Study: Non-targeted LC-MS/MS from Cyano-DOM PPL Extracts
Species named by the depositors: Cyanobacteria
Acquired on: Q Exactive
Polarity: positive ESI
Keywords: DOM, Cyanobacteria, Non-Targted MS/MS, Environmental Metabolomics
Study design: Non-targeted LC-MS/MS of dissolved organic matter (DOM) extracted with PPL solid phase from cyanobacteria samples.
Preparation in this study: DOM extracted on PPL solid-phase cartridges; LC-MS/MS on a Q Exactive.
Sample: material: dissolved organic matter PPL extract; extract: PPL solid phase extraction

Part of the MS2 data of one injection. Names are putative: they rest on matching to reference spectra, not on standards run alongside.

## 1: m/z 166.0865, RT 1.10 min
[60.0810,5]
[107.0494,22] "C7H7O+ (loss of C2H5NO)"
[120.0809,100] "C8H10N+ (loss of CH2O2)"
[131.0491,3] "C9H7O+ (loss of H2O + NH3)"
[138.0912,3]
[148.0757,5]
[166.0861,67] "C9H12NO2+ precursor"
Result: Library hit: Phenylalanine; C9H11NO2; [M+H]+; NC(Cc1ccccc1)C(=O)O.

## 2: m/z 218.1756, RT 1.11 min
[58.0654,5] "C3H8N+"
[59.0493,7] "C3H7O+"
[72.0808,5] "C4H10N+"
[78.0550,6] "C2H8NO2+"
[90.0916,5] "C4H12NO+"
[98.0968,12] "C6H12N+"
[100.0760,19] "C5H10NO+"
[100.1124,7] "C6H14N+"
[101.0601,8] "C5H9O2+"
[118.0864,25] "C5H12NO2+"
[142.1227,8] "C8H16NO+ (loss of C3H8O2)"
[145.0496,7]
[156.1384,28] "C9H18NO+ (loss of C2H6O2)"
[160.1332,5] "C8H18NO2+ (loss of C3H6O)"
[174.1488,21] "C9H20NO2+ (loss of C2H4O)"
[200.0912,5]
[200.1278,8]
[218.1751,100] "C11H24NO3+ precursor"
Result: The ion is C11H24NO3+.

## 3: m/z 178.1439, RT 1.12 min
[58.0653,17] "C3H8N+"
[91.0544,8] "C7H7+ (loss of CH13NO3)"
[98.0967,85] "C6H12N+ (loss of C2H8O3)"
[114.0918,3]
[116.1072,100] "C6H14NO+ (loss of C2H6O2)"
[119.0493,45]
[133.0648,6]
[150.0549,4]
[150.0912,3]
[160.0755,5]
[160.1339,4] "C8H18NO2+ (loss of H2O)"
[161.0796,3]
[178.1432,66] "C8H20NO3+ precursor"
Result: Ion C8H20NO3+, likely [M+H]+ of C8H19NO3; structure open.

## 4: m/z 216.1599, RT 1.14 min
[58.0653,3] "C3H8N+"
[59.0493,4] "C3H7O+"
[81.0701,4] "C6H9+"
[112.0760,13] "C6H10NO+"
[114.0915,4] "C6H12NO+"
[140.1070,3] "C8H14NO+ (loss of C3H8O2)"
[142.0863,5] "C7H12NO2+ (loss of C4H10O)"
[152.0704,4]
[154.1227,37] "C9H16NO+ (loss of C2H6O2)"
[156.0655,4]
[156.1019,10] "C8H14NO2+ (loss of C3H8O)"
[158.1176,4] "C8H16NO2+ (loss of C3H6O)"
[170.0809,6]
[170.1170,4] "C9H16NO2+ (loss of C2H6O)"
[198.0759,11]
[198.1116,8]
[198.1488,5] "C11H20NO2+ (loss of H2O)"
[216.1594,100] "C11H22NO3+ precursor"
Result: Ion C11H22NO3+, likely [M+H]+ of C11H21NO3; structure open.

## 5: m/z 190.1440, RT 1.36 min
[98.0967,4]
[112.0760,4]
[114.0916,7] "C6H12NO+ (loss of C3H8O2)"
[115.0757,3]
[116.1073,4] "C6H14NO+ (loss of C3H6O2)"
[128.1071,8] "C7H14NO+ (loss of C2H6O2)"
[140.0706,4]
[144.1021,9] "C7H14NO2+ (loss of C2H6O)"
[149.0234,5]
[154.1227,5] "C9H16NO+ (loss of 2 H2O)"
[166.9433,3]
[172.0987,5]
[172.1332,100] "C9H18NO2+ (loss of H2O)"
[190.1437,40] "C9H20NO3+ precursor"
Result: Ion C9H20NO3+, likely [M+H]+ of C9H19NO3; structure open.

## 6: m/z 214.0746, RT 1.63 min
[53.0388,6] "C4H5+"
[90.9478,7]
[131.9296,11]
[137.0266,24] "C4H9O3S+ (loss of C2H7NO2)"
[141.0003,27]
[149.9406,29]
[149.9602,12]
[154.0864,8]
[155.0373,100] "C4H11O4S+ (loss of C2H5NO)"
[158.0269,19]
[167.9717,7]
[168.0650,8]
[168.1017,8]
[172.9772,15]
[196.0599,10]
[196.0960,10]
[197.0477,43] "C6H13O5S+ (loss of NH3)"
[214.0710,9]
Result: Ion C6H16NO5S+, likely [M+NH4]+ of C6H12O5S; structure open.

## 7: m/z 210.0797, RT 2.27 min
[72.0444,6] "C3H6NO+"
[77.0057,3]
[116.0708,100] "C5H10NO2+ (loss of C2H6O2S)"
[121.0320,46] "C4H9O2S+ (loss of C3H7NO2)"
[164.0704,4]
[192.0652,9]
[192.1013,5]
[210.0759,15]
Result: Ion C7H16NO4S+, likely [M+H]+ of C7H15NO4S; structure open.

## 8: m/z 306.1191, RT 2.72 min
[99.0445,18] "C5H7O2+"
[115.0756,16] "C6H11O2+"
[174.1487,32] "C9H20NO2+"
[179.0702,21] "C10H11O3+"
[181.0856,18] "C10H13O3+"
[183.0654,17] "C9H11O4+"
[197.0812,25] "C10H13O4+"
[207.0653,27] "C11H11O4+ (loss of CH9NO4)"
[225.0762,61] "C11H13O5+ (loss of CH7NO3)"
[225.1111,22]
[235.0603,15] "C12H11O5+ (loss of H9NO3)"
[235.0968,15]
[243.0870,48] "C11H15O6+ (loss of CH5NO2)"
[253.0712,58] "C12H13O6+ (loss of 2 H2O + NH3)"
[253.1075,32]
[271.0817,100] "C12H15O7+ (loss of H2O + NH3)"
[271.1174,33]
[289.0919,32] "C12H17O8+ (loss of NH3)"
Result: The ion is C12H20NO8+.

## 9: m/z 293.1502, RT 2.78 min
[111.0444,3] "C6H7O2+"
[111.0808,3] "C7H11O+"
[123.0807,5] "C8H11O+"
[201.0906,4] "C13H13O2+ (loss of C2H8N2O2)"
[203.1550,5] "C13H19N2+ (loss of C2H2O4)"
[212.0999,3]
[229.0847,3] "C14H13O3+ (loss of CH8N2O)"
[231.1495,28] "C14H19N2O+ (loss of CH2O3)"
[240.0955,3]
[247.0570,3]
[247.0999,4]
[247.1446,4] "C14H19N2O2+ (loss of CH2O2)"
[249.1600,12] "C14H21N2O2+ (loss of CO2)"
[258.1055,3]
[275.0587,4]
[275.1017,10]
[275.1392,31] "C15H19N2O3+ (loss of H2O)"
[293.1503,100] "C15H21N2O4+ precursor"
Result: Ion C15H21N2O4+, likely [M+H]+ of C15H20N2O4; structure open.

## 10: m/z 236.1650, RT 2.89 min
[58.0654,6] "C3H8N+"
[97.0652,3] "C6H9O+"
[101.0600,4] "C5H9O2+"
[105.0702,29] "C8H9+"
[155.1068,4] "C9H15O2+ (loss of C5H7N)"
[174.1490,2]
[176.0688,2]
[177.0909,73] "C11H13O2+ (loss of C3H9N)"
[190.0851,6]
[201.1123,3]
[208.0961,3]
[218.0457,2]
[218.0806,15]
[218.1146,4]
[236.1647,100] "C14H22NO2+ precursor"
Result: The ion is C14H22NO2+.

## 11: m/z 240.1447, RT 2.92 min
[59.0494,15] "C3H7O+"
[87.0443,6] "C4H7O2+"
[89.0599,9] "C4H9O2+"
[117.0548,100] "C5H9O3+"
[133.0862,3]
[135.0652,3]
[163.0965,8] "C7H15O4+ (loss of C2H7NO2)"
[180.0646,4]
[194.0802,7]
[222.0761,13]
[222.1118,9]
[223.1177,33] "C9H19O6+ (loss of NH3)"
Result: Ion C9H22NO6+, likely [M+NH4]+ of C9H18O6; structure open.
Ranked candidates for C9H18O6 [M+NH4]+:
  methyl 2-[2-[2-(2-hydroxyethoxy)ethoxy]ethoxy]acetate, COC(=O)COCCOCCOCCO (44%)
  2-[2-(2-hydroxyethoxy)ethoxy]ethyl 2-methoxyacetate, COCC(=O)OCCOCCOCCO (4%)
  none of these (52%)

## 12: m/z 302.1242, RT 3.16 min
[153.0909,10] "C9H13O2+"
[179.0702,33] "C10H11O3+"
[181.0494,27] "C9H9O4+"
[193.0859,9] "C11H13O3+"
[197.0805,13] "C10H13O4+"
[199.0600,35] "C9H11O5+"
[203.0699,12] "C12H11O3+ (loss of CH9NO4)"
[203.1069,9]
[221.0814,33] "C12H13O4+ (loss of CH7NO3)"
[221.1165,12]
[239.0916,45] "C12H15O5+ (loss of CH5NO2)"
[249.0761,22] "C13H13O5+ (loss of 2 H2O + NH3)"
[249.1125,19]
[267.0869,53] "C13H15O6+ (loss of H2O + NH3)"
[267.1228,26]
[285.0975,100] "C13H17O7+ (loss of NH3)"
[285.1326,15]
[302.1252,11] "C13H20NO7+ precursor"
Result: Ion C13H20NO7+, likely [M+NH4]+ of C13H16O7; structure open.

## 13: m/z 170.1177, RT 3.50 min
[55.0545,33] "C4H7+"
[67.0543,21] "C5H7+"
[79.0543,28] "C6H7+ (loss of C3H9NO2)"
[81.0700,13] "C6H9+ (loss of C3H7NO2)"
[83.0856,63] "C6H11+ (loss of C3H5NO2)"
[86.0602,12] "C4H8NO+ (loss of C5H8O)"
[93.0701,18] "C7H9+ (loss of C2H7NO2)"
[97.1015,100] "C7H13+ (loss of C2H3NO2)"
[107.0858,87] "C8H11+ (loss of CH5NO2)"
[109.1014,12] "C8H13+ (loss of CH3NO2)"
[110.0683,13]
[124.1122,51] "C8H14N+ (loss of CH2O2)"
[125.0962,99] "C8H13O+ (loss of CH3NO)"
[135.0804,45] "C9H11O+ (loss of H2O + NH3)"
[142.1227,44] "C8H16NO+ (loss of CO)"
[152.1070,14] "C9H14NO+ (loss of H2O)"
[153.0910,24] "C9H13O2+ (loss of NH3)"
[170.1174,92] "C9H16NO2+ precursor"
Result: The ion is C9H16NO2+.

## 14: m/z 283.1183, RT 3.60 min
[97.0651,26] "C6H9O+"
[109.0650,23] "C7H9O+"
[123.0806,45] "C8H11O+"
[135.0804,20] "C9H11O+"
[149.0961,24] "C10H13O+"
[177.0909,41] "C11H13O2+"
[191.1068,39] "C12H15O2+ (loss of C2H4O4)"
[195.1014,44] "C11H15O3+ (loss of C3H4O3)"
[205.0860,28] "C12H13O3+ (loss of C2H6O3)"
[211.0601,56] "C10H11O5+ (loss of C4H8O)"
[219.1018,59] "C13H15O3+ (loss of CH2O2 + H2O)"
[223.0963,25] "C12H15O4+ (loss of C2H4O2)"
[237.1121,58] "C13H17O4+ (loss of CH2O2)"
[247.0968,33] "C14H15O4+ (loss of 2 H2O)"
[247.1333,21]
[265.1076,61] "C14H17O5+ (loss of H2O)"
[265.1440,24]
[283.1183,100] "C14H19O6+ precursor"
Result: The ion is C14H19O6+.

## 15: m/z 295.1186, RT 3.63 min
[109.0651,11] "C7H9O+"
[147.0803,10] "C10H11O+"
[161.0961,15] "C11H13O+"
[175.0755,11] "C11H11O2+"
[175.1116,11] "C12H15O+"
[189.0910,24] "C12H13O2+"
[203.1065,21] "C13H15O2+ (loss of C2H4O4)"
[207.1006,15] "C12H15O3+ (loss of C3H4O3)"
[217.0861,13] "C13H13O3+ (loss of C2H6O3)"
[231.1020,31] "C14H15O3+ (loss of CH2O2 + H2O)"
[231.1373,11]
[235.0959,16] "C13H15O4+ (loss of C2H4O2)"
[249.1116,32] "C14H17O4+ (loss of CH2O2)"
[259.0972,16] "C15H15O4+ (loss of 2 H2O)"
[259.1329,11]
[277.1076,35] "C15H17O5+ (loss of H2O)"
[277.1439,14]
[295.1166,100] "C15H19O6+ precursor"
Result: The ion is C15H19O6+.

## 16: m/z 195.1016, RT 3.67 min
[72.0808,16]
[89.0599,23]
[93.0702,36] "C7H9+"
[95.0495,13] "C6H7O+"
[107.0859,66] "C8H11+ (loss of C3H4O3)"
[109.0651,60] "C7H9O+ (loss of C4H6O2)"
[109.9590,44]
[111.0806,13] "C7H11O+ (loss of C4H4O2)"
[121.1013,18] "C9H13+ (loss of C2H2O3)"
[131.0856,17] "C10H11+ (loss of CH2O2 + H2O)"
[135.0805,59] "C9H11O+ (loss of C2H4O2)"
[137.0597,46] "C8H9O2+ (loss of C3H6O)"
[149.0601,11] "C9H9O2+ (loss of C2H6O)"
[149.0963,71] "C10H13O+ (loss of CH2O2)"
[153.0910,63] "C9H13O2+ (loss of C2H2O)"
[171.9590,12]
[177.0905,49] "C11H13O2+ (loss of H2O)"
[195.1015,100] "C11H15O3+ precursor"
Result: The ion is C11H15O3+. Possibly an in-source product of 14.

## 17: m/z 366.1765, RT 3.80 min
[83.0492,11] "C5H7O+"
[97.0653,17] "C6H9O+"
[99.0444,10] "C5H7O2+"
[101.0601,39] "C5H9O2+"
[111.0443,56] "C6H7O2+"
[113.0599,12] "C6H9O2+"
[115.0756,10] "C6H11O2+"
[123.0807,12] "C8H11O+"
[129.0547,45] "C6H9O3+"
[147.0652,11] "C6H11O4+"
[185.0808,98] "C9H13O4+"
[203.0912,100] "C9H15O5+"
[285.1126,10]
[303.1234,11]
[313.1084,10]
[331.1416,76]
[348.1471,11]
[349.1286,18]
Result: Ion C15H28NO9+, likely [M+NH4]+ of C15H24O9; structure open.
Ranked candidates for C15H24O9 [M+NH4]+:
  O=C(O)CCCCC(=O)OCC(CO)OC(=O)CCCCC(=O)O (30%)
  O=C(O)CCCCC(=O)OCC(O)COC(=O)CCCCC(=O)O (in silico) (10%)
  none of these (60%)

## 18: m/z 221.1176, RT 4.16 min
[95.0495,15] "C6H7O+"
[105.0702,15] "C8H9+"
[107.0858,13] "C8H11+"
[109.0652,20] "C7H9O+"
[111.0444,26]
[113.0600,28]
[119.0857,19] "C9H11+"
[133.1012,23] "C10H13+ (loss of C3H4O3)"
[135.0804,12]
[147.0805,13] "C10H11O+ (loss of C3H6O2)"
[147.1169,22] "C11H15+ (loss of C2H2O3)"
[157.1013,21] "C12H13+ (loss of CH2O2 + H2O)"
[159.1169,13] "C12H15+ (loss of CH2O3)"
[161.0962,30] "C11H13O+ (loss of C2H4O2)"
[175.1118,100] "C12H15O+ (loss of CH2O2)"
[179.1065,22] "C11H15O2+ (loss of C2H2O)"
[203.1062,39] "C13H15O2+ (loss of H2O)"
[221.1171,95] "C13H17O3+ precursor"
Result: Level 3: related to the [M+H]+ ion of Terrecyclic Acid, C=C1C(=O)CC2C3CCC(C(=O)O)C12CC3(C)C, with -C2H4 (-28.0313 Da). Formula C13H16O3, [M+H]+. The scaffold is a hypothesis.

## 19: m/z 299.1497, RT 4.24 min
[97.0651,70] "C6H9O+"
[109.0651,71] "C7H9O+"
[111.0443,65] "C6H7O2+"
[111.0808,52] "C7H11O+"
[113.0599,89] "C6H9O2+"
[115.0755,52] "C6H11O2+"
[123.0807,64] "C8H11O+"
[125.0599,43] "C7H9O2+"
[155.0705,47] "C8H11O3+"
[165.0911,53] "C10H13O2+"
[177.0910,52] "C11H13O2+"
[183.1017,44] "C10H15O3+"
[193.1222,60] "C12H17O2+"
[217.1228,50] "C14H17O2+ (loss of CH6O4)"
[221.1175,47] "C13H17O3+ (loss of C2H6O3)"
[235.1332,88] "C14H19O3+ (loss of CH2O2 + H2O)"
[263.1281,72] "C15H19O4+ (loss of 2 H2O)"
[281.1387,100] "C15H21O5+ (loss of H2O)"
Result: The ion is C15H23O6+.

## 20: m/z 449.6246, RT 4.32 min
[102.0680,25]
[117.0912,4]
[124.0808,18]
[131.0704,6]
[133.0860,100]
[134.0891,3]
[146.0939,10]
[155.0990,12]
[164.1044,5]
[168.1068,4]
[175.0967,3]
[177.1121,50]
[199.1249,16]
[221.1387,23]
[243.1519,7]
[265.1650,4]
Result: No annotation.
